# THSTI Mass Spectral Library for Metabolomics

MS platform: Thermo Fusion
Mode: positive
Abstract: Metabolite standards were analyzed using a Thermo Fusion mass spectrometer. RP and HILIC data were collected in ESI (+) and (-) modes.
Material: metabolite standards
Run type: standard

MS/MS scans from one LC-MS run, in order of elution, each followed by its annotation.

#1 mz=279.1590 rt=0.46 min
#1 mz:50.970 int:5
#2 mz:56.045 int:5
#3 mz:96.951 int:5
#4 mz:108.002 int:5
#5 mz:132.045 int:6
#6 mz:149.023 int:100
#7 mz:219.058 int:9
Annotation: C16H23O4+; most likely C16H22O4 as [M+H]+. No structure assigned. Likely class: Benzene and substituted derivatives. Estimated probability 0.95.
Annotated peaks: 149.023 = C8H5O3+
Possible structures for C16H22O4 [M+H]+ (probability): Octyl hydrogen phthalate, CCCCCCCCOC(=O)c1ccccc1C(=O)O (0.21); Diisobutyl phthalate, CC(C)COC(=O)c1ccccc1C(=O)OCC(C)C (0.07); Dibutyl phthalate, CCCCOC(=O)c1ccccc1C(=O)OCCCC (0.07); 2-Methyl butyl propyl phthalate, CCCOC(=O)c1ccccc1C(=O)OCC(C)CC (0.03); something else (0.62)

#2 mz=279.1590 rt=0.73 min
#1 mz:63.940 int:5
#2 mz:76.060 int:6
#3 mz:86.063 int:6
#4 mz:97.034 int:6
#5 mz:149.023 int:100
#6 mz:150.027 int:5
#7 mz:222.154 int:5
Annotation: C16H23O4+; most likely C16H22O4 as [M+H]+. No structure assigned. Estimated probability 0.97.
Annotated peaks: 149.023 = C8H5O3+
Possible structures for C16H22O4 [M+H]+ (probability): Dibutyl phthalate, CCCCOC(=O)c1ccccc1C(=O)OCCCC (0.30); Diisobutyl phthalate, CC(C)COC(=O)c1ccccc1C(=O)OCC(C)C (0.07); Octyl hydrogen phthalate, CCCCCCCCOC(=O)c1ccccc1C(=O)O (0.06); something else (0.57)

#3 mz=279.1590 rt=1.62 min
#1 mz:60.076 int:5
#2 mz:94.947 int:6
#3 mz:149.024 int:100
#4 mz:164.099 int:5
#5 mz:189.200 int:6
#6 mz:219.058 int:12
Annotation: C16H23O4+; most likely C16H22O4 as [M+H]+. No structure assigned. Estimated probability 0.95.
Annotated peaks: 149.024 = C8H5O3+
Possible structures for C16H22O4 [M+H]+ (probability): Diisobutyl phthalate, CC(C)COC(=O)c1ccccc1C(=O)OCC(C)C (0.30); Dibutyl phthalate, CCCCOC(=O)c1ccccc1C(=O)OCCCC (0.06); Octyl hydrogen phthalate, CCCCCCCCOC(=O)c1ccccc1C(=O)O (0.06); 2-Methyl butyl propyl phthalate, CCCOC(=O)c1ccccc1C(=O)OCC(C)CC (0.03); something else (0.55)

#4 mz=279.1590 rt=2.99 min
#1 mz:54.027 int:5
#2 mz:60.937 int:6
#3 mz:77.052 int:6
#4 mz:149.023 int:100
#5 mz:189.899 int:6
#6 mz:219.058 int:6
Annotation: C16H23O4+; most likely C16H22O4 as [M+H]+. No structure assigned. Likely class: Benzene and substituted derivatives. Estimated probability 0.95.
Annotated peaks: 149.023 = C8H5O3+
Possible structures for C16H22O4 [M+H]+ (probability): Diisobutyl phthalate, CC(C)COC(=O)c1ccccc1C(=O)OCC(C)C (0.25); Dibutyl phthalate, CCCCOC(=O)c1ccccc1C(=O)OCCCC (0.07); Octyl hydrogen phthalate, CCCCCCCCOC(=O)c1ccccc1C(=O)O (0.07); 2-Methyl butyl propyl phthalate, CCCOC(=O)c1ccccc1C(=O)OCC(C)CC (0.03); something else (0.58)

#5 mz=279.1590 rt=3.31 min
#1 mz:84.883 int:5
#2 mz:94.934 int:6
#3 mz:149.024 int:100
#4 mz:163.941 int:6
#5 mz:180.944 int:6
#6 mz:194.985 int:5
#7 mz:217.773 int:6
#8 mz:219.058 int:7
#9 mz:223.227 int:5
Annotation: C16H23O4+; most likely C16H22O4 as [M+H]+. No structure assigned. Estimated probability 0.91.
Annotated peaks: 149.024 = C8H5O3+
Possible structures for C16H22O4 [M+H]+ (probability): Diisobutyl phthalate, CC(C)COC(=O)c1ccccc1C(=O)OCC(C)C (0.30); Octyl hydrogen phthalate, CCCCCCCCOC(=O)c1ccccc1C(=O)O (0.06); Dibutyl phthalate, CCCCOC(=O)c1ccccc1C(=O)OCCCC (0.06); something else (0.58)

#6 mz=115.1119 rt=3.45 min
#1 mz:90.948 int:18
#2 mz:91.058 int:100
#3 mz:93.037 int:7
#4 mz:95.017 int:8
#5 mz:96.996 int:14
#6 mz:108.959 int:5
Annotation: No confident match or formula.

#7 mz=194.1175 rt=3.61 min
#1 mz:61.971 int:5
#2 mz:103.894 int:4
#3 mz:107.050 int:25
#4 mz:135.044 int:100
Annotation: Composition C11H16NO2+; not identified further. Estimated probability 0.99.
Annotated peaks: 107.050 = C7H7O+ (loss of C4H9NO); 135.044 = C8H7O2+ (loss of C3H9N)

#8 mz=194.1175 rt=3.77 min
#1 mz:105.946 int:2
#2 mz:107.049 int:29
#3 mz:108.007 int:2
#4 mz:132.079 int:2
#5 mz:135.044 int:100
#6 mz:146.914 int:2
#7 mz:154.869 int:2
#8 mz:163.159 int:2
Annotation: Composition C11H16NO2+; not identified further. Estimated probability 0.99.
Annotated peaks: 107.049 = C7H7O+ (loss of C4H9NO); 135.044 = C8H7O2+ (loss of C3H9N)

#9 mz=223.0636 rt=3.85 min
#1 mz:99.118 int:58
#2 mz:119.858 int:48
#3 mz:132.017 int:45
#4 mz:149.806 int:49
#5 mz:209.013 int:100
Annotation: Unknown.

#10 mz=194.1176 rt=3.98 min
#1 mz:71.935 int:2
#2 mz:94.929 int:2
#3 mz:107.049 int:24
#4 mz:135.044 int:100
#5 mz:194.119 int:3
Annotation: Composition C11H16NO2+; not identified further. Estimated probability 0.99.
Annotated peaks: 107.049 = C7H7O+ (loss of C4H9NO); 135.044 = C8H7O2+ (loss of C3H9N); 194.119 = C11H16NO2+ precursor

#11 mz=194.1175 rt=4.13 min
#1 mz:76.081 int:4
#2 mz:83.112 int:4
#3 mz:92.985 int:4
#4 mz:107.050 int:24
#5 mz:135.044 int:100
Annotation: Composition C11H16NO2+; not identified further. Estimated probability 0.99.
Annotated peaks: 107.050 = C7H7O+ (loss of C4H9NO); 135.044 = C8H7O2+ (loss of C3H9N)

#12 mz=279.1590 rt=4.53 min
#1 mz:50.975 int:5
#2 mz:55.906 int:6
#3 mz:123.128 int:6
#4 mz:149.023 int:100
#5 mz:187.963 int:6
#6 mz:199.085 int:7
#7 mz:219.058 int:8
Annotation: C16H23O4+; most likely C16H22O4 as [M+H]+. No structure assigned. Likely class: Benzene and substituted derivatives. Estimated probability 0.95.
Annotated peaks: 149.023 = C8H5O3+
Possible structures for C16H22O4 [M+H]+ (probability): Octyl hydrogen phthalate, CCCCCCCCOC(=O)c1ccccc1C(=O)O (0.22); Dibutyl phthalate, CCCCOC(=O)c1ccccc1C(=O)OCCCC (0.07); Diisobutyl phthalate, CC(C)COC(=O)c1ccccc1C(=O)OCC(C)C (0.06); 2-Methyl butyl propyl phthalate, CCCOC(=O)c1ccccc1C(=O)OCC(C)CC (0.03); something else (0.62)

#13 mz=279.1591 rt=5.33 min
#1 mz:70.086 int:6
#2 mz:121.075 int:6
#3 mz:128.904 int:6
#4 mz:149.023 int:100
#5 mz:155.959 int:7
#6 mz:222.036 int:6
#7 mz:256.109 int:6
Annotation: C16H23O4+; most likely C16H22O4 as [M+H]+. No structure assigned. Estimated probability 0.95.
Annotated peaks: 149.023 = C8H5O3+
Possible structures for C16H22O4 [M+H]+ (probability): Diisobutyl phthalate, CC(C)COC(=O)c1ccccc1C(=O)OCC(C)C (0.30); Dibutyl phthalate, CCCCOC(=O)c1ccccc1C(=O)OCCCC (0.08); Octyl hydrogen phthalate, CCCCCCCCOC(=O)c1ccccc1C(=O)O (0.06); 2-Methyl butyl propyl phthalate, CCCOC(=O)c1ccccc1C(=O)OCC(C)CC (0.03); something else (0.53)

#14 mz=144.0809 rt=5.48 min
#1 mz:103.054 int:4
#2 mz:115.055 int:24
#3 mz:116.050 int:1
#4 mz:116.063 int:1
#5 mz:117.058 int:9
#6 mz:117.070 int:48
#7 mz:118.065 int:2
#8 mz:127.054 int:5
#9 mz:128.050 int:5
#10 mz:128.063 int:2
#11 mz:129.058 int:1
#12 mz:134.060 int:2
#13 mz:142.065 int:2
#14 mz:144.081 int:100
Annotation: Composition C10H10N+; not identified further. Estimated probability 0.98.
Annotated peaks: 103.054 = C8H7+ (loss of C2H3N); 115.055 = C9H7+ (loss of CH3N); 117.058 = C8H7N+•; 117.070 = C9H9+ (loss of HCN); 127.054 = C10H7+ (loss of NH3); 128.050 = C9H6N+ (loss of CH4); 144.081 = C10H10N+ precursor

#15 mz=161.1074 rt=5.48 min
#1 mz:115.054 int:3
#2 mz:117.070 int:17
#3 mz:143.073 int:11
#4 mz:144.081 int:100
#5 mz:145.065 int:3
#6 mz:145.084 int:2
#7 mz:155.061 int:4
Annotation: C10H13N2+; most likely C10H12N2 as [M+H]+. No structure assigned. Estimated probability 0.96.
Annotated peaks: 117.070 = C9H9+ (loss of CH4N2); 143.073 = C10H9N+•; 144.081 = C10H10N+ (loss of NH3)
Possible structures for C10H12N2 [M+H]+ (probability): Tryptamine, NCCc1c[nH]c2ccccc12 (0.20); something else (0.80)

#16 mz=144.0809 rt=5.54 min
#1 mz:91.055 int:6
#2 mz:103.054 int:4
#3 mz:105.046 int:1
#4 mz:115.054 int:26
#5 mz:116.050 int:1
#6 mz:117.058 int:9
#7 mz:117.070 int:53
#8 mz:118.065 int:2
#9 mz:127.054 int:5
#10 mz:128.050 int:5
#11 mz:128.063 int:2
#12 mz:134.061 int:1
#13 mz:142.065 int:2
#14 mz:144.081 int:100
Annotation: Composition C10H10N+; not identified further. Estimated probability 1.00.
Annotated peaks: 91.055 = C7H7+ (loss of C3H3N); 103.054 = C8H7+ (loss of C2H3N); 115.054 = C9H7+ (loss of CH3N); 117.058 = C8H7N+•; 117.070 = C9H9+ (loss of HCN); 127.054 = C10H7+ (loss of NH3); 128.050 = C9H6N+ (loss of CH4); 144.081 = C10H10N+ precursor

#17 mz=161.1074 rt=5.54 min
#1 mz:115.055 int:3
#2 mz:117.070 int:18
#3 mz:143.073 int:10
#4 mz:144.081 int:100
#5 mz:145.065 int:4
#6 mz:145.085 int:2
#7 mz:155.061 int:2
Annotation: C10H13N2+; most likely C10H12N2 as [M+H]+. No structure assigned. Estimated probability 0.96.
Annotated peaks: 117.070 = C9H9+ (loss of CH4N2); 143.073 = C10H9N+•; 144.081 = C10H10N+ (loss of NH3)
Possible structures for C10H12N2 [M+H]+ (probability): Tryptamine, NCCc1c[nH]c2ccccc12 (0.20); something else (0.80)

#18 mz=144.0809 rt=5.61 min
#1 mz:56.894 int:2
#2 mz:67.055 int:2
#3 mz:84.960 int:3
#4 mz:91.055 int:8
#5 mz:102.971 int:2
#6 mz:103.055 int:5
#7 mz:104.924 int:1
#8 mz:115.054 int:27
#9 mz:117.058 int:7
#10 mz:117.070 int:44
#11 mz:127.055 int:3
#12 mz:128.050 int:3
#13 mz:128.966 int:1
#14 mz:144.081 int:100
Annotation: Composition C10H10N+; not identified further. Estimated probability 1.00.
Annotated peaks: 91.055 = C7H7+ (loss of C3H3N); 103.055 = C8H7+ (loss of C2H3N); 115.054 = C9H7+ (loss of CH3N); 117.070 = C9H9+ (loss of HCN); 127.055 = C10H7+ (loss of NH3); 128.050 = C9H6N+ (loss of CH4); 144.081 = C10H10N+ precursor

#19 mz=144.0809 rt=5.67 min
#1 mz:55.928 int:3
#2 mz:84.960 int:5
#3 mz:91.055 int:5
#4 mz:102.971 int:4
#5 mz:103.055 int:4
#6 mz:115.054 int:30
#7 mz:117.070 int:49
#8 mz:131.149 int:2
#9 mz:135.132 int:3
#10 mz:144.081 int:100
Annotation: Composition C10H10N+; not identified further. Estimated probability 1.00.
Annotated peaks: 91.055 = C7H7+ (loss of C3H3N); 103.055 = C8H7+ (loss of C2H3N); 115.054 = C9H7+ (loss of CH3N); 117.070 = C9H9+ (loss of HCN); 144.081 = C10H10N+ precursor

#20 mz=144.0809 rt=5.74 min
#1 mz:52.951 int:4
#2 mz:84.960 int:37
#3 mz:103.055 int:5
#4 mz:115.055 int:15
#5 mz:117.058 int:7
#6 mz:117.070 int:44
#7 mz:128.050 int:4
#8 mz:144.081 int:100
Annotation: Composition C10H10N+; not identified further. Estimated probability 1.00.
Annotated peaks: 103.055 = C8H7+ (loss of C2H3N); 115.055 = C9H7+ (loss of CH3N); 117.058 = C8H7N+•; 117.070 = C9H9+ (loss of HCN); 128.050 = C9H6N+ (loss of CH4); 144.081 = C10H10N+ precursor

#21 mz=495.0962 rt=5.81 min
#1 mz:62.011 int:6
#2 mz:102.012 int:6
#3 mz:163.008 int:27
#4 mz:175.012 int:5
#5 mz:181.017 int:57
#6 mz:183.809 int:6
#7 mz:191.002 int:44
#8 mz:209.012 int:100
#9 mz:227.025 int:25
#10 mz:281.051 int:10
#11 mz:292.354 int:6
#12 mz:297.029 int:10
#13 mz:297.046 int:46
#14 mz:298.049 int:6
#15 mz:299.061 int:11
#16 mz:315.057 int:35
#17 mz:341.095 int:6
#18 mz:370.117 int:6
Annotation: Not annotated.

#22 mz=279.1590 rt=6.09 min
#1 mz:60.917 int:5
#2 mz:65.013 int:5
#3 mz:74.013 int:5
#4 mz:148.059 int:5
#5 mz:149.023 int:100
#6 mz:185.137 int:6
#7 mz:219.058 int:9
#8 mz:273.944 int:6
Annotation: C16H23O4+; most likely C16H22O4 as [M+H]+. No structure assigned. Estimated probability 0.91.
Annotated peaks: 149.023 = C8H5O3+
Possible structures for C16H22O4 [M+H]+ (probability): Diisobutyl phthalate, CC(C)COC(=O)c1ccccc1C(=O)OCC(C)C (0.30); Octyl hydrogen phthalate, CCCCCCCCOC(=O)c1ccccc1C(=O)O (0.06); Dibutyl phthalate, CCCCOC(=O)c1ccccc1C(=O)OCCCC (0.06); 2-Methyl butyl propyl phthalate, CCCOC(=O)c1ccccc1C(=O)OCC(C)CC (0.03); something else (0.55)

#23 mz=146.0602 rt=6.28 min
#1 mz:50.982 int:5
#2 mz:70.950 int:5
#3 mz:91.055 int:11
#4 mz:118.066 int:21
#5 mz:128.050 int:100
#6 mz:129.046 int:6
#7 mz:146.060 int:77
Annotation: Composition C9H8NO+; not identified further. Estimated probability 1.00.
Annotated peaks: 91.055 = C7H7+ (loss of C2HNO); 118.066 = C8H8N+ (loss of CO); 128.050 = C9H6N+ (loss of H2O); 146.060 = C9H8NO+ precursor

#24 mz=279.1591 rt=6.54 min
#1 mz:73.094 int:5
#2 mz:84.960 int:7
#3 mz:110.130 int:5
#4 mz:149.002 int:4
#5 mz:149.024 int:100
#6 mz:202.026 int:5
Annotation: C16H23O4+; most likely C16H22O4 as [M+H]+. No structure assigned. Likely class: Benzene and substituted derivatives. Estimated probability 0.95.
Annotated peaks: 149.024 = C8H5O3+
Possible structures for C16H22O4 [M+H]+ (probability): Diisobutyl phthalate, CC(C)COC(=O)c1ccccc1C(=O)OCC(C)C (0.30); Dibutyl phthalate, CCCCOC(=O)c1ccccc1C(=O)OCCCC (0.07); Octyl hydrogen phthalate, CCCCCCCCOC(=O)c1ccccc1C(=O)O (0.06); MEHP, CCCCC(CC)COC(=O)c1ccccc1C(=O)O (0.05); something else (0.52)

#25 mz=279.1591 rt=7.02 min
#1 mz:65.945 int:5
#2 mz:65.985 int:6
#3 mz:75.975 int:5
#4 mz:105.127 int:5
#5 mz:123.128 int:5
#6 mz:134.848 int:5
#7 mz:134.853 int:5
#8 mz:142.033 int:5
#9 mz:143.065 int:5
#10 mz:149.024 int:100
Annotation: C16H23O4+; most likely C16H22O4 as [M+H]+. No structure assigned. Likely class: Benzene and substituted derivatives. Estimated probability 0.93.
Annotated peaks: 149.024 = C8H5O3+
Possible structures for C16H22O4 [M+H]+ (probability): Diisobutyl phthalate, CC(C)COC(=O)c1ccccc1C(=O)OCC(C)C (0.30); Octyl hydrogen phthalate, CCCCCCCCOC(=O)c1ccccc1C(=O)O (0.06); Dibutyl phthalate, CCCCOC(=O)c1ccccc1C(=O)OCCCC (0.06); 2-Methyl butyl propyl phthalate, CCCOC(=O)c1ccccc1C(=O)OCC(C)CC (0.03); something else (0.55)

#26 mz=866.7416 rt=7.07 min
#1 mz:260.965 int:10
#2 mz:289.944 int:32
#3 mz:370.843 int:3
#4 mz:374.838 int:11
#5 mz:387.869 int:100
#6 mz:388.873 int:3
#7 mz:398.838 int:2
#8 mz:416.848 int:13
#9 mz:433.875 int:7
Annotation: Unassigned.

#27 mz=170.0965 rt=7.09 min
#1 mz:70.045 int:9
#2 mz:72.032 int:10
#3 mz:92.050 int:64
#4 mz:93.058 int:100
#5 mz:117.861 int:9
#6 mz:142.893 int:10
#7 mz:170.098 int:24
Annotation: Composition C12H12N+; not identified further. Estimated probability 1.00.
Annotated peaks: 92.050 = C6H6N+ (loss of C6H6); 93.058 = C6H7N+•; 170.098 = C12H12N+ precursor

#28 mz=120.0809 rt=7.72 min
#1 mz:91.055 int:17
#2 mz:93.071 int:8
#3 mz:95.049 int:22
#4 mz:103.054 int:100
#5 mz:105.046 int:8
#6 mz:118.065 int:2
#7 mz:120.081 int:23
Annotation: Composition C8H10N+; not identified further. Estimated probability 1.00.
Annotated peaks: 91.055 = C7H7+ (loss of CH3N); 93.071 = C7H9+ (loss of HCN); 103.054 = C8H7+ (loss of NH3); 120.081 = C8H10N+ precursor

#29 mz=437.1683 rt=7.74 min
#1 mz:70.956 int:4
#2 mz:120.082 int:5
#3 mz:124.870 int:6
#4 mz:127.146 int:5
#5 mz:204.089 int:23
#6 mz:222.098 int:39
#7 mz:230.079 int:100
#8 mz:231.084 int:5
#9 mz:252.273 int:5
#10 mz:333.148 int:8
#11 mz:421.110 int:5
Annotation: Composition C22H26N2NaO6+; not identified further. Estimated probability 0.94.
Annotated peaks: 120.082 = C8H10N+; 204.089 = C11H12N2O2+•; 222.098 = C8H16NO6+; 230.079 = C11H13NNaO3+; 333.148 = C20H22NaO3+
